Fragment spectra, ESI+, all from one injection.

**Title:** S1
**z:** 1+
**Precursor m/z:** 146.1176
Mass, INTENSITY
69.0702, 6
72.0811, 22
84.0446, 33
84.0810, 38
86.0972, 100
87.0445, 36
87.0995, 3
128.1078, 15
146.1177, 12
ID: Ion formula C7H16NO2+; adduct and structure open. Retention time: 0.3 min.
Peak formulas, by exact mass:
69.0702 C5H9+ (loss of C2H7NO2)
72.0811 C4H10N+ (loss of C3H6O2)
84.0446 C4H6NO+ (loss of C3H10O)
84.0810 C5H10N+ (loss of C2H6O2)
86.0972 C5H12N+ (loss of C2H4O2)
87.0445 C4H7O2+ (loss of C3H9N)
128.1078 C7H14NO+ (loss of H2O)
146.1177 precursor

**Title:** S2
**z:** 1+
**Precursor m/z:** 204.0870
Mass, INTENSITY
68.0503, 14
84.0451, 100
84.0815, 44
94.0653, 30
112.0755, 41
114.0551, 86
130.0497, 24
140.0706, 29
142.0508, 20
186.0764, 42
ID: Ion formula C8H14NO5+; adduct and structure open. Class: Carboxylic acids and derivatives. Retention time: 0.3 min.
Peak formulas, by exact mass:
68.0503 C4H6N+
84.0451 C4H6NO+
84.0815 C5H10N+
94.0653 C6H8N+
112.0755 C6H10NO+ (loss of C2H4O4)
114.0551 C5H8NO2+ (loss of C3H6O3)
130.0497 C5H8NO3+ (loss of C3H6O2)
140.0706 C7H10NO2+ (loss of CH2O2 + H2O)
142.0508 C6H8NO3+ (loss of C2H6O2)
186.0764 C8H12NO4+ (loss of H2O)

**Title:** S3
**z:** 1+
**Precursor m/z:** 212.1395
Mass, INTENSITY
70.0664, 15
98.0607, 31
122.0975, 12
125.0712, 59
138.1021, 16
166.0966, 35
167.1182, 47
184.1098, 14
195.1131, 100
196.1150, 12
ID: Ion formula C10H18N3O2+; adduct and structure open. Class: Carboxylic acids and derivatives. Retention time: 0.4 min.
Ranked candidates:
21% NCCCC1NC(=O)C2CCCN2C1=O as [M+H]+
6% 3,6-bis(prop-2-enyl)piperazine-2,5-dione, C=CCC1NC(=O)C(CC=C)NC1=O as [M+NH4]+
5% C=CCC1NC(=O)C2CCCN2C1=O as [M+NH4]+
3% O=C1C2CCCN2C(=O)C2CCCN12 as [M+NH4]+
65% not listed
Peak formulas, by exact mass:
70.0664 C4H8N+
98.0607 C5H8NO+
122.0975 C8H12N+ (loss of C2H6N2O2)
125.0712 C6H9N2O+ (loss of C4H9NO)
138.1021 C7H12N3+ (loss of C3H6O2)
166.0966 C8H12N3O+ (loss of C2H6O)
167.1182 C9H15N2O+ (loss of CH3NO)
184.1098 C8H14N3O2+ (loss of C2H4)
195.1131 C10H15N2O2+ (loss of NH3)

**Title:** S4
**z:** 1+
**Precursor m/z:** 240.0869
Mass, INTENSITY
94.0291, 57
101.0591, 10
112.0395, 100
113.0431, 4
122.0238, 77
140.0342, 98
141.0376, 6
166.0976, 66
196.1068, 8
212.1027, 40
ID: Ion C11H14NO5+, likely [M+H]+ of C11H13NO5; structure open. Class: Pyridines and derivatives. Retention time: 0.4 min.
Peak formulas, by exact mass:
94.0291 C5H4NO+
101.0591 C5H9O2+
112.0395 C5H6NO2+
122.0238 C6H4NO2+
140.0342 C6H6NO3+

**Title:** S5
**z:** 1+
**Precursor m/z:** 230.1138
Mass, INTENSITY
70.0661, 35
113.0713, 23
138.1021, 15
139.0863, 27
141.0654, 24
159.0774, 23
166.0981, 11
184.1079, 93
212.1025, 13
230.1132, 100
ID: Ion C9H16N3O4+, likely [M+H]+ of C9H15N3O4; structure open. Class: Carboxylic acids and derivatives. Retention time: 0.4 min.
Peak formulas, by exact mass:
70.0661 C4H8N+
113.0713 C5H9N2O+
138.1021 C7H12N3+ (loss of C2H4O4)
139.0863 C7H11N2O+ (loss of C2H5NO3)
141.0654 C6H9N2O2+ (loss of C3H7NO2)
159.0774 C6H11N2O3+ (loss of C3H5NO)
166.0981 C8H12N3O+ (loss of CH2O2 + H2O)
184.1079 C8H14N3O2+ (loss of CH2O2)
212.1025 C9H14N3O3+ (loss of H2O)
230.1132 precursor

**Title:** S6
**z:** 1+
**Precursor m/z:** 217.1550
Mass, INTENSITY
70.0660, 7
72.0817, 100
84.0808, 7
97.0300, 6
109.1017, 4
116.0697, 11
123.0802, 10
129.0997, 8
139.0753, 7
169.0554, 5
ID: Ion C10H21N2O3+, likely [M+H]+ of C10H20N2O3; structure open. Class: Carboxylic acids and derivatives. Retention time: 0.4 min.
Ranked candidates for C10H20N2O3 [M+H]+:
16% Valylvaline, CC(C)C(N)C(=O)NC(C(=O)O)C(C)C
84% not listed
Peak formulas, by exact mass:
70.0660 C4H8N+
72.0817 C4H10N+
84.0808 C5H10N+
97.0300 C5H5O2+
116.0697 C5H10NO2+
123.0802 C8H11O+ (loss of C2H10N2O2)
139.0753 C8H11O2+ (loss of C2H10N2O)

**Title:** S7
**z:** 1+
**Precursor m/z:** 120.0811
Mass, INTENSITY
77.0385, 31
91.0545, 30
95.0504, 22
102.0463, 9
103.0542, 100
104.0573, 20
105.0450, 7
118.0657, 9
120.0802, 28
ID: Ion formula C8H10N+; adduct and structure open. Retention time: 0.5 min.
Peak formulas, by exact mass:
77.0385 C6H5+ (loss of C2H5N)
91.0545 C7H7+ (loss of CH3N)
103.0542 C8H7+ (loss of NH3)
120.0802 precursor

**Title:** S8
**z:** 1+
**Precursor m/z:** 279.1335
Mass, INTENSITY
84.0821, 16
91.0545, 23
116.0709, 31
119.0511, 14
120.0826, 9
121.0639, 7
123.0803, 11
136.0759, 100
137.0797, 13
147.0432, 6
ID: [M+H]+ of C14H18N2O4. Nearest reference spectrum tyrosyl-proline, C(=O)(O)C1CCCN1C(=O)C(N)Cc1ccc(O)cc1; the fit is partial, so an isomer is as likely. Compound class: Organic acids and derivatives / Carboxylic acids and derivatives. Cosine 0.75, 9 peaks. Retention time: 0.7 min.
Peak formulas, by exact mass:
84.0821 C5H10N+
91.0545 C7H7+
116.0709 C5H10NO2+
119.0511 C8H7O+
120.0826 C8H10N+
121.0639 C8H9O+
136.0759 C8H10NO+
147.0432 C9H7O2+

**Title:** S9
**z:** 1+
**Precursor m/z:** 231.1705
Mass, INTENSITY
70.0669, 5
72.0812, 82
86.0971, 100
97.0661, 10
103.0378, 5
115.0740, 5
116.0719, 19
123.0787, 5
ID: Ion C11H23N2O3+, likely [M+H]+ of C11H22N2O3; structure open. Class: Carboxylic acids and derivatives. Retention time: 0.9 min.
Peak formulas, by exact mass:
70.0669 C4H8N+
72.0812 C4H10N+
86.0971 C5H12N+
97.0661 C6H9O+
103.0378 C4H7O3+
116.0719 C5H10NO2+
123.0787 C3H11N2O3+

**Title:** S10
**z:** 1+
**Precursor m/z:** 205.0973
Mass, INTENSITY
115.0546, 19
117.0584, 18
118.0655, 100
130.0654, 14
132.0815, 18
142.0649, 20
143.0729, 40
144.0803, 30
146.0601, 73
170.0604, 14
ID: Level 2: Tryptophan | C11H12N2O2 | [M+H]+ | NC(Cc1c[nH]c2ccccc12)C(=O)O. Compound class: Organoheterocyclic compounds / Indoles and derivatives. Retention time: 0.9 min.
Peak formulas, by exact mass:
115.0546 C9H7+ (loss of C2H6N2O2)
118.0655 C8H8N+ (*c1c[nH]c2ccccc12)
130.0654 C9H8N+ indolylmethyl (quinolinium)
132.0815 C9H10N+ (*Cc1c[nH]c2ccccc12)
142.0649 C10H8N+ (loss of CH5NO2)
144.0803 C10H10N+ (loss of CH3NO2)
146.0601 C9H8NO+ (loss of C2H5NO)
170.0604 C11H8NO+ (loss of H2O + NH3)

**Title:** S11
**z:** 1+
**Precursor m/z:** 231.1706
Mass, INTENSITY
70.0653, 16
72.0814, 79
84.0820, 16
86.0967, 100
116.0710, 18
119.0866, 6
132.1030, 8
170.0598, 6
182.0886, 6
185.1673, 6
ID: Ion C11H23N2O3+, likely [M+H]+ of C11H22N2O3; structure open. Class: Carboxylic acids and derivatives. Retention time: 0.9 min.
Peak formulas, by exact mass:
70.0653 C4H8N+
72.0814 C4H10N+
84.0820 C5H10N+
86.0967 C5H12N+
116.0710 C5H10NO2+
119.0866 C9H11+
132.1030 C6H14NO2+ (loss of C5H9NO)
185.1673 C10H21N2O+ (loss of CH2O2)

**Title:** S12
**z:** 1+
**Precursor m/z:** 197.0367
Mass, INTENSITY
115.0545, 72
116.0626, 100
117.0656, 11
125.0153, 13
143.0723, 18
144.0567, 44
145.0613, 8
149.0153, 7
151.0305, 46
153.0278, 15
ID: Ion C10H10ClO2+, likely [M+H]+ of C10H9ClO2; structure open. Retention time: 1.6 min.
Peak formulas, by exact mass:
115.0545 C9H7+ (loss of CH3ClO2)
125.0153 C7H6Cl+ (loss of C3H4O2)
149.0153 C9H6Cl+ (loss of CH4O2)
151.0305 C9H8Cl+ (loss of CH2O2)

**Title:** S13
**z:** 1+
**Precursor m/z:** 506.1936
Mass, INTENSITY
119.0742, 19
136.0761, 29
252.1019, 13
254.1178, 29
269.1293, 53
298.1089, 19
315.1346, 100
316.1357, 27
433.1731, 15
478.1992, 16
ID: Ion C27H28N3O7+, likely [M+H]+ of C27H27N3O7; structure open. Class: Carboxylic acids and derivatives. Retention time: 3.2 min.
Ranked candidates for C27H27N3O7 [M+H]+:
14% NC1Cc2ccc(O)c(c2)Oc2ccc(cc2)CC(C(=O)O)NC(=O)C(Cc2ccc(O)cc2)NC1=O (in silico)
3% NC1Cc2ccc(cc2)Oc2cc(ccc2O)CC(C(=O)O)N=C(O)C(Cc2ccc(O)cc2)N=C1O (in silico)
83% not listed
Peak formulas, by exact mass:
136.0761 C8H10NO+
269.1293 C16H17N2O2+
298.1089 C17H16NO4+
315.1346 C17H19N2O4+
478.1992 C26H28N3O6+ (loss of CO)

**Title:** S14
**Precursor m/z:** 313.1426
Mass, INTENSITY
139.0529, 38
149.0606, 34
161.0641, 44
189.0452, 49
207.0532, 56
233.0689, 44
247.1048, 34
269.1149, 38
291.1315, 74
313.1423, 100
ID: No confident match or formula. Retention time: 3.8 min.

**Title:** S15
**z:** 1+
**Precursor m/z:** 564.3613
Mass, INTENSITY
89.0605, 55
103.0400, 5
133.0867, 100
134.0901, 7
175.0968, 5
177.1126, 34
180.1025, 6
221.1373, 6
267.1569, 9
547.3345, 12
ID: Tentative: dodecaethylene glycol (C24H50O13, [M+NH4]+), C(COCCOCCOCCOCCO)OCCOCCOCCOCCOCCOCCOCCO, or a close isomer. Compound class: Organic oxygen compounds / Organooxygen compounds. Retention time: 3.8 min.
Peak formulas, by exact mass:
89.0605 C4H9O2+
133.0867 C6H13O3+
175.0968 C8H15O4+
177.1126 C8H17O4+
221.1373 C10H21O5+
547.3345 C24H51O13+ (loss of NH3)

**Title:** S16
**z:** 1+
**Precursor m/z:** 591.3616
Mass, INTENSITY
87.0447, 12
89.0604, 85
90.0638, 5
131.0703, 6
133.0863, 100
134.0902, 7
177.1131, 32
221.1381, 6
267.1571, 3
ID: [M+H]+, C26H54O14, OCCOCCOCCOCCOCCOCCOCCOCCOCCOCCOCCOCCOCCO, HO-PEG13-OH [level 2]. Retention time: 3.9 min.
Peak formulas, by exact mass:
87.0447 C4H7O2+
89.0604 C4H9O2+ (*CCOCCO)
131.0703 C6H11O3+
133.0863 C6H13O3+ (*CCOCCOCCO)
177.1131 C8H17O4+ (*CCOCCOCCOCCO)
221.1381 C10H21O5+ (*CCOCCOCCOCCOCCO)

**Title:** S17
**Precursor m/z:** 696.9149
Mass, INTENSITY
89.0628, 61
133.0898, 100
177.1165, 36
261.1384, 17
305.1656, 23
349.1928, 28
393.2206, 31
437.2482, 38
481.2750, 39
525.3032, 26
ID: Unassigned. Retention time: 4.5 min.

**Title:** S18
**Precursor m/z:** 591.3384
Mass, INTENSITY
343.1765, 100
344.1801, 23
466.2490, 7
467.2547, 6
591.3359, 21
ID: Not annotated. Retention time: 4.7 min.

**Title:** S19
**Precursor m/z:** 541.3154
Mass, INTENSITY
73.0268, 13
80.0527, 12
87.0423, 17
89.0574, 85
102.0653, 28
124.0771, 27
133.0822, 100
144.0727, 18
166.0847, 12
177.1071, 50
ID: No confident match or formula. Retention time: 4.9 min.

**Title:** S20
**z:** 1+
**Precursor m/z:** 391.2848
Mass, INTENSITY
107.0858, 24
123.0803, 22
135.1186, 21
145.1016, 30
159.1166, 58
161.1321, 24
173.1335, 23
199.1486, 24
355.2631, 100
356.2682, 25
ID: Ion C24H39O4+, likely [M+H]+ of C24H38O4; structure open. Class: Steroids and steroid derivatives. Retention time: 6.0 min.
Ranked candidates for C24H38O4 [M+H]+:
6% 3beta,6beta-Dihydroxychol-4-en-24-oic Acid, CC(CCC(=O)O)C1CCC2C3CC(O)C4=CC(O)CCC4(C)C3CCC12C
6% 3beta,7beta-Dihydroxychol-5-en-24-oic Acid, CC(CCC(=O)O)C1CCC2C3C(O)C=C4CC(O)CCC4(C)C3CCC12C
88% not listed
Peak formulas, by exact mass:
107.0858 C8H11+
123.0803 C8H11O+
135.1186 C10H15+
145.1016 C11H13+
159.1166 C12H15+
161.1321 C12H17+
173.1335 C13H17+
199.1486 C15H19+
355.2631 C24H35O2+ (loss of 2 H2O)

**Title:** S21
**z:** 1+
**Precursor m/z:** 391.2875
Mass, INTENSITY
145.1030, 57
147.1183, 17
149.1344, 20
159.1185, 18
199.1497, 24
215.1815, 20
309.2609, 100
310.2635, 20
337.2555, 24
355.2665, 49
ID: [M+H]+, C24H38O4, C1CC(C(C)CCC(=O)O)C2(C)C(=O)CC3C(CCC4CC(O)CCC43C)C12, 12-Ketolithocholic acid [level 2]. (Steroids and steroid derivatives). Retention time: 6.1 min.
Peak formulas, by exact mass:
145.1030 C11H13+
147.1183 C11H15+
149.1344 C11H17+
159.1185 C12H15+
199.1497 C15H19+
215.1815 C16H23+
309.2609 C23H33+ (loss of CH6O4)
337.2555 C24H33O+ (loss of 3 H2O)
355.2665 C24H35O2+ (loss of 2 H2O)

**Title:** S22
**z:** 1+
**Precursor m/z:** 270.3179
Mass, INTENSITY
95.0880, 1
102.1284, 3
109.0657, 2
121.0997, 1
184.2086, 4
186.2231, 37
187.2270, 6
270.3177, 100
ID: Ion formula C18H40N+; adduct and structure open. Class: Organonitrogen compounds. Retention time: 6.7 min.
Peak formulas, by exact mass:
102.1284 C6H16N+
184.2086 C12H26N+ (loss of C6H14)
186.2231 C12H28N+ (loss of C6H12)
270.3177 precursor

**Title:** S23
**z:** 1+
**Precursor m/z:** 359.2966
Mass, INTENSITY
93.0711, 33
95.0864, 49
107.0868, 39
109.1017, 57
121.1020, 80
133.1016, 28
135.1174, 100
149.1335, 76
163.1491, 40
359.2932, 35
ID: Ion formula C24H39O2+; adduct and structure open. Class: Steroids and steroid derivatives. Retention time: 7.4 min.
Peak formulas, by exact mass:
93.0711 C7H9+
95.0864 C7H11+
107.0868 C8H11+
109.1017 C8H13+
121.1020 C9H13+
133.1016 C10H13+
135.1174 C10H15+
149.1335 C11H17+
163.1491 C12H19+
359.2932 precursor

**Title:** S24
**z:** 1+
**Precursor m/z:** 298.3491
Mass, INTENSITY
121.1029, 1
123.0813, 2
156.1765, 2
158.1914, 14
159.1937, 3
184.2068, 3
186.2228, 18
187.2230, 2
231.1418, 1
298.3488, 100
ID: Ion formula C20H44N+; adduct and structure open. Class: Organonitrogen compounds. Retention time: 7.4 min.
Peak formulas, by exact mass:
156.1765 C10H22N+
158.1914 C10H24N+
184.2068 C12H26N+
186.2228 C12H28N+
298.3488 precursor

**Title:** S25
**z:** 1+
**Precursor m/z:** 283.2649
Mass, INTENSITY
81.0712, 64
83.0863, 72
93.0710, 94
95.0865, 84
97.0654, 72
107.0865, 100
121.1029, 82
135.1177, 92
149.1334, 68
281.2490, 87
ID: Ion formula C18H35O2+; adduct and structure open. Class: Fatty Acyls. Retention time: 7.6 min.
Peak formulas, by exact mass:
81.0712 C6H9+
83.0863 C6H11+
93.0710 C7H9+
95.0865 C7H11+
97.0654 C6H9O+
107.0865 C8H11+
121.1029 C9H13+
135.1177 C10H15+
149.1334 C11H17+

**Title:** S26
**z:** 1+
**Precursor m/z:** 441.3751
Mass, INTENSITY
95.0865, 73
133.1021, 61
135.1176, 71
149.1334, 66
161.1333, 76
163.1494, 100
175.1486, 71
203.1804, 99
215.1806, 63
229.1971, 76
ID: Neutral formula C30H48O2 ([M+H]+); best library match Soyaspongenol C, SMILES CC1(C)C=CC2(C)CCC3(C)C(=CCC4C5(C)CCC(O)C(C)(CO)C5CCC43C)C2C1. Belongs to Lipids and lipid-like molecules / Prenol lipids. Retention time: 7.7 min.
Peak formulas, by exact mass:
95.0865 C7H11+
133.1021 C10H13+
135.1176 C10H15+
149.1334 C11H17+
161.1333 C12H17+
163.1494 C12H19+
175.1486 C13H19+
203.1804 C15H23+
215.1806 C16H23+
229.1971 C17H25+

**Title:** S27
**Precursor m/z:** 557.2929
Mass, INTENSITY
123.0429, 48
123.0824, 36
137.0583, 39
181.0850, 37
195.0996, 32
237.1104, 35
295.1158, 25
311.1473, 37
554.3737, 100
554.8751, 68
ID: Not annotated. Retention time: 8.3 min.

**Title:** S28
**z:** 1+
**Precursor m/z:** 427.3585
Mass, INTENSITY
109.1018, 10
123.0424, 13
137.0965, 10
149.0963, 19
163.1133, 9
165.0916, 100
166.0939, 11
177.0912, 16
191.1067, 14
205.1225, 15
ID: Ion formula C29H47O2+; adduct and structure open. Class: Prenol lipids. Retention time: 8.6 min.
Ranked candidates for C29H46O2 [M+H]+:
40% CC(C)=CCCC(C)=CCCC(C)CCCC1(C)CCc2c(C)c(O)c(C)c(C)c2O1
60% not listed
Peak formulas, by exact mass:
109.1018 C8H13+
137.0965 C9H13O+
149.0963 C10H13O+
163.1133 C11H15O+
165.0916 C10H13O2+
177.0912 C11H13O2+
191.1067 C12H15O2+
205.1225 C13H17O2+

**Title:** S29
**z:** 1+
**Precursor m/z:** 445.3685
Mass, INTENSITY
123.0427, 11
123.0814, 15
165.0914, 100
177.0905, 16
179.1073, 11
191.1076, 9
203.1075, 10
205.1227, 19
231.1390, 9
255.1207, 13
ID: Ion formula C29H49O3+; adduct and structure open. Class: Prenol lipids. Retention time: 8.7 min.
Ranked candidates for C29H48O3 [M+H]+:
7% Cc1c(C)c2c(c(C)c1O)CC(=O)C(C)(CCCC(C)CCCC(C)CCCC(C)C)O2
5% Cc1c(C)c2c(c(C)c1O)CCC(C)(CCCC(C)CCCC(C)CCCC(C)C=O)O2 (in silico)
88% not listed
Peak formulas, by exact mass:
123.0814 C8H11O+
165.0914 C10H13O2+
177.0905 C11H13O2+
179.1073 C11H15O2+
191.1076 C12H15O2+
203.1075 C13H15O2+
205.1227 C13H17O2+
231.1390 C15H19O2+

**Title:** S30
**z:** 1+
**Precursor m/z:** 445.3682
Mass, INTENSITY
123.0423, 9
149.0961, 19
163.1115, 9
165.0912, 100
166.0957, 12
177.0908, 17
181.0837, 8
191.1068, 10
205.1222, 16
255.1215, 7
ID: Ion formula C29H49O3+; adduct and structure open. Class: Prenol lipids. Retention time: 8.8 min.
Ranked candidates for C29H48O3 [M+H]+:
9% Cc1c(C)c2c(c(C)c1O)CC(=O)C(C)(CCCC(C)CCCC(C)CCCC(C)C)O2
7% Cc1c(C)c2c(c(C)c1O)CCC(C)(CCCC(C)CCCC(C)CCCC1(C)CO1)O2 (in silico)
3% Cc1c(C)c2c(c(C)c1O)CCC(C)(CCCC(C)CCCC(C)CCC1OC1(C)C)O2 (in silico)
81% not listed
Peak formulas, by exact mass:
149.0961 C10H13O+
163.1115 C11H15O+
165.0912 C10H13O2+
177.0908 C11H13O2+
191.1068 C12H15O2+
205.1222 C13H17O2+

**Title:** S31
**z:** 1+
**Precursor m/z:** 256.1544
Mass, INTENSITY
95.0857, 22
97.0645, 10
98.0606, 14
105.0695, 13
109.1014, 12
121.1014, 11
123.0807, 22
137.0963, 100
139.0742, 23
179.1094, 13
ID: Ion formula C13H22NO4+; adduct and structure open. Retention time: 10.2 min.
Peak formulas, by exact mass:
95.0857 C7H11+
97.0645 C6H9O+
98.0606 C5H8NO+
105.0695 C8H9+
109.1014 C8H13+
121.1014 C9H13+
123.0807 C8H11O+
137.0963 C9H13O+
179.1094 C11H15O2+ (loss of C2H7NO2)

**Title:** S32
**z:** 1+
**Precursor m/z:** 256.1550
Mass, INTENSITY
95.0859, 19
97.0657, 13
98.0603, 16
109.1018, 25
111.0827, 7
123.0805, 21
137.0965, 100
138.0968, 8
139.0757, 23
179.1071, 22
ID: Ion formula C13H22NO4+; adduct and structure open. Retention time: 10.8 min.
Peak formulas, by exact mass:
95.0859 C7H11+
97.0657 C6H9O+
98.0603 C5H8NO+
109.1018 C8H13+
111.0827 C7H11O+
123.0805 C8H11O+
137.0965 C9H13O+
139.0757 C8H11O2+
179.1071 C11H15O2+ (loss of C2H7NO2)

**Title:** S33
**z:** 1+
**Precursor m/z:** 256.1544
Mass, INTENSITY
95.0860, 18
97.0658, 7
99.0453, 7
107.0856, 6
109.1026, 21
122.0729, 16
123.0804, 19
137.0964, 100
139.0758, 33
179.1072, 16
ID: Ion formula C13H22NO4+; adduct and structure open. Retention time: 10.9 min.
Peak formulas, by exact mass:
95.0860 C7H11+
97.0658 C6H9O+
99.0453 C5H7O2+
107.0856 C8H11+
109.1026 C8H13+
123.0804 C8H11O+
137.0964 C9H13O+
139.0758 C8H11O2+
179.1072 C11H15O2+ (loss of C2H7NO2)

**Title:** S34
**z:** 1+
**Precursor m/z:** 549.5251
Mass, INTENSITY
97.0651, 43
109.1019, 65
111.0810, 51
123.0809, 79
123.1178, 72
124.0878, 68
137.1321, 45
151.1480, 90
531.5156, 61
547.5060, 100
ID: The ion is best explained as C36H69O3+. Retention time: 10.9 min.
Peak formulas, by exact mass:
97.0651 C6H9O+
109.1019 C8H13+
111.0810 C7H11O+
123.0809 C8H11O+
123.1178 C9H15+
137.1321 C10H17+
151.1480 C11H19+
531.5156 C36H67O2+ (loss of H2O)

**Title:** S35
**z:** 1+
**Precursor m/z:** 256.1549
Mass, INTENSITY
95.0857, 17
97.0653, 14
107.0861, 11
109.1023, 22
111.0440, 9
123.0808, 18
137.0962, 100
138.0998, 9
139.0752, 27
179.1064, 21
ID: Ion formula C13H22NO4+; adduct and structure open. Retention time: 11.0 min.
Peak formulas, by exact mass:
95.0857 C7H11+
97.0653 C6H9O+
107.0861 C8H11+
109.1023 C8H13+
111.0440 C6H7O2+
123.0808 C8H11O+
137.0962 C9H13O+
139.0752 C8H11O2+
179.1064 C11H15O2+ (loss of C2H7NO2)

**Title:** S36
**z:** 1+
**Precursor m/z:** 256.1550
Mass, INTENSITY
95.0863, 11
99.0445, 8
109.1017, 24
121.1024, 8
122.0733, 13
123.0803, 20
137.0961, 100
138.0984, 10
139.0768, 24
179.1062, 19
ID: Ion formula C13H22NO4+; adduct and structure open. Retention time: 11.0 min.
Peak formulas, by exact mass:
95.0863 C7H11+
99.0445 C5H7O2+
109.1017 C8H13+
121.1024 C9H13+
123.0803 C8H11O+
137.0961 C9H13O+
139.0768 C8H11O2+
179.1062 C11H15O2+ (loss of C2H7NO2)

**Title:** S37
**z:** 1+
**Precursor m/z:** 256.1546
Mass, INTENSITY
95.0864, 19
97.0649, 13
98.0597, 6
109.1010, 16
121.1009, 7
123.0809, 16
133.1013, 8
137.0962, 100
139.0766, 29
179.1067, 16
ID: Ion formula C13H22NO4+; adduct and structure open. Retention time: 11.5 min.
Peak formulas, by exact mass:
95.0864 C7H11+
97.0649 C6H9O+
98.0597 C5H8NO+
109.1010 C8H13+
121.1009 C9H13+
123.0809 C8H11O+
133.1013 C10H13+
137.0962 C9H13O+
139.0766 C8H11O2+
179.1067 C11H15O2+ (loss of C2H7NO2)

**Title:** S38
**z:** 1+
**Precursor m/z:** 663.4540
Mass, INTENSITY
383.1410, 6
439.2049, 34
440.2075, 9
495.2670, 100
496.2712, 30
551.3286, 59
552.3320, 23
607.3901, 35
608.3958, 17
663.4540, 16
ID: [M+H]+, C42H63O4P, CC(C)(C)c1ccc(OP(=O)(Oc2ccc(C(C)(C)C)cc2C(C)(C)C)Oc2ccc(C(C)(C)C)cc2C(C)(C)C)c(C(C)(C)C)c1, Tris(2,4-di-tert-butylphenyl)phosphate [level 2]. Class: Organic acids and derivatives > Organic phosphoric acids and derivatives. Retention time: 11.5 min.
Peak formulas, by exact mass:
383.1410 C22H24O4P+
439.2049 C26H32O4P+
495.2670 C30H40O4P+
551.3286 C34H48O4P+
607.3901 C38H56O4P+ (loss of C4H8)
663.4540 precursor

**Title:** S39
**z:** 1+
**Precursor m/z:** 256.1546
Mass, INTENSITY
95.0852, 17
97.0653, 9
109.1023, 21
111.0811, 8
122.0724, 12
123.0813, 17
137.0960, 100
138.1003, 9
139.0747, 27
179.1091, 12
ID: Ion formula C13H22NO4+; adduct and structure open. Retention time: 11.5 min.
Peak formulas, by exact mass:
95.0852 C7H11+
97.0653 C6H9O+
109.1023 C8H13+
111.0811 C7H11O+
123.0813 C8H11O+
137.0960 C9H13O+
139.0747 C8H11O2+
179.1091 C11H15O2+ (loss of C2H7NO2)

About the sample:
Source: Homo sapiens
Instrument: maXis
Sample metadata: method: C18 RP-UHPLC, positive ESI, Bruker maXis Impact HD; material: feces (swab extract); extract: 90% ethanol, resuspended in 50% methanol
Data set: feeding study
Repository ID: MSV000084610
